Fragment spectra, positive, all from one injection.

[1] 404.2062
69.0342 11 C4H5O+
93.0703 4 C7H9+
105.0702 100 C8H9+
121.0649 44 C8H9O+
129.0545 6 C6H9O3+
147.0649 7 C6H11O4+
267.1221 4
387.1786 4
Call: C22H30NO6+; most likely C22H26O6 as [M+NH4]+. No structure assigned. (p = 0.98). Observed at 393 s. Energy setting: 30.
Structure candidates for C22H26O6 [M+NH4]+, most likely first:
0.47 Cc1ccc(C2OC3COC(c4ccc(C)cc4)OC3C(C(O)CO)O2)cc1
0.09 Cc1ccc(C2OCC(C(O)C(O)C3COC(c4ccc(C)cc4)O3)O2)cc1
0.04 Cc1ccccc1C1OC2COC(c3ccccc3C)OC2C(C(O)CO)O1
0.03 Cc1ccc(C2OCC(C3OC(c4ccc(C)cc4)OC3C(O)CO)O2)cc1
0.37 none of these

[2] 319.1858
55.0550 26 C4H7+
56.0503 36 C3H6N+
56.0628 13
83.0497 38 C5H7O+
83.0861 12 C6H11+
84.0449 100 C4H6NO+
86.0605 30 C4H8NO+
97.0381 13
107.0856 22 C8H11+
122.1091 31
123.1170 76 C9H15+ (C5H12N2O6 lost)
125.0961 50 C8H13O+ (C6H14N2O5 lost)
170.1173 27 C9H16NO2+ (C5H11NO4 lost)
276.9685 18
Call: Ion formula C14H27N2O6+; adduct and structure open. Another ion of the same compound would help confirm this. (p = 0.94). Observed at 398 s. Energy setting: 30.

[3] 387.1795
105.0701 100 C8H9+
121.0649 5 C8H9O+
Call: Ion formula C22H27O6+; adduct and structure open. (p = 1.00). Observed at 400 s. Energy setting: 30.

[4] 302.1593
55.0551 12 C4H7+
56.0503 12 C3H6N+
56.0628 6
81.0704 9 C6H9+
82.0782 9
83.0497 44 C5H7O+
84.0449 17 C4H6NO+
86.0603 8 C4H8NO+
107.0858 10 C8H11+ (C6H13NO6 lost)
115.0391 8 C5H7O3+ (C9H17NO3 lost)
119.0856 6 C9H11+ (C5H13NO6 lost)
122.1091 8
123.1169 100 C9H15+ (C5H9NO6 lost)
125.0961 9 C8H13O+ (C6H11NO5 lost)
Call: Ion formula C14H24NO6+; adduct and structure open. (p = 0.96). Observed at 401 s. Energy setting: 30.

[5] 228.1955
55.0550 16 C4H7+ (C9H19NO2 lost)
67.0549 23 C5H7+ (C8H19NO2 lost)
69.0705 22 C5H9+ (C8H17NO2 lost)
81.0704 43 C6H9+ (C7H17NO2 lost)
83.0860 45 C6H11+ (C7H15NO2 lost)
95.0859 100 C7H11+ (C6H15NO2 lost)
97.1015 31 C7H13+ (C6H13NO2 lost)
109.1014 67 C8H13+ (C5H13NO2 lost)
119.0856 20 C9H11+ (C4H15NO2 lost)
133.1010 20 C10H13+ (C3H13NO2 lost)
175.1479 74 C13H19+ (2 H2O + NH3 lost)
193.1584 34 C13H21O+ (H2O + NH3 lost)
211.1690 13 C13H23O2+ (NH3 lost)
228.1961 17 precursor
Call: Ion formula C13H26NO2+; adduct and structure open. Class: Fatty Acyls. (p = 1.00). Observed at 432 s. Energy setting: 30.

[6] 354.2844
59.0499 21 C3H7O+
87.0445 14 C4H7O2+
88.1125 6
101.0963 5 C6H13O+
103.0756 100 C5H11O2+
119.0703 5 C5H11O3+
163.1323 5 C8H19O3+ (C9H21NO3 lost)
180.9782 6
198.9881 7
Call: C17H40NO6+; most likely C17H36O6 as [M+NH4]+. No structure assigned. Class: Organooxygen compounds. (p = 0.93). Observed at 435 s. Energy setting: 30.
Structure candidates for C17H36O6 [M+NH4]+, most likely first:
0.42 CCCCOCCOCCOCOCCOCCOCCCC
0.58 none of these

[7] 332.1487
105.0338 7 C7H5O+ benzoyl
149.0595 100 C9H9O2+ (C9H13NO3 lost)
Call: Diethylene glycol dibenzoate, O=C(OCCOCCOC(=O)c1ccccc1)c1ccccc1; C18H18O5, [M+NH4]+. No standard was run. Class: Benzene and substituted derivatives. (p = 0.93). Observed at 436 s. Energy setting: 30.
Structure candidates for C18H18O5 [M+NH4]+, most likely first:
0.93 Diethylene glycol dibenzoate, O=C(OCCOCCOC(=O)c1ccccc1)c1ccccc1
0.07 none of these

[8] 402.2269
88.1126 100 C5H14N+
Call: Precursor ion composition C23H32NO5+; no structure assigned. Observed at 437 s. Energy setting: 30.

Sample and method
Source: Mus musculus
MS platform: Thermo Q Exactive Plus Orbitrap
Run details: material: Neuro2A cells; method: positive ionization, reversed phase lipidomics; time: 48 hours after transfection; strain: N2A Piezo1 knockout cell line; chromatography: Reversed phase; Agilent InfinityLab Poroshell 120 EC-C18 (100 x 3mm,2.7um)
Dataset: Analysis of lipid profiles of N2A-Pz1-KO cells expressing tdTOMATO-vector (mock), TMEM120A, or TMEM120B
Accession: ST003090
